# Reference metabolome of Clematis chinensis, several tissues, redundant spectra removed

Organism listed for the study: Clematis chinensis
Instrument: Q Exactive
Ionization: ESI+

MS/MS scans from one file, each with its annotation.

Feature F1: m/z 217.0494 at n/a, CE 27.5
strong [over 25%]: m/z 217.049 [C12H9O4+ precursor],161.060 [C10H9O2+ loss of C2O2]
weak [up to 25%]: m/z 189.054 [C11H9O3+ loss of CO],202.026 [C11H6O4+•],131.049 [C9H7O+ loss of C3H2O3],174.031 [C10H6O3+•],155.070,111.044,146.036,105.070,83.050,173.081,118.041
Interpretation: Likely formula C12H8O4 ([M+H]+, ion C12H9O4+). Estimated probability 0.97.

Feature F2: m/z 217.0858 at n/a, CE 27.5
strong [over 25%]: m/z 217.086 [C13H13O3+ precursor],156.057 [C11H8O+•],128.062 [C10H8+•]
weak [up to 25%]: m/z 202.062 [C12H10O3+•],155.070,111.044 [C6H7O2+ loss of C7H6O],184.052 [C12H8O2+•],83.050 [C5H7O+ loss of C8H6O2],173.081,55.055 [C4H7+ loss of C9H6O3],173.060 [C11H9O2+ loss of C2H4O],101.060 [C5H9O2+ loss of C8H4O]
Interpretation: The ion is C13H13O3+. Estimated probability 0.99.

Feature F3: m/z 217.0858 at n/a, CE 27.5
strong [over 25%]: m/z 217.086 [C13H13O3+ precursor],156.057 [C11H8O+•],155.070,128.062 [C10H8+•],111.044 [C6H7O2+ loss of C7H6O]
weak [up to 25%]: m/z 83.050 [C5H7O+ loss of C8H6O2],202.062 [C12H10O3+•],173.081,55.055 [C4H7+ loss of C9H6O3],184.052 [C12H8O2+•],101.060 [C5H9O2+ loss of C8H4O],129.055 [C6H9O3+ loss of C7H4],173.060 [C11H9O2+ loss of C2H4O],127.075
Interpretation: The ion is C13H13O3+. Estimated probability 0.99.
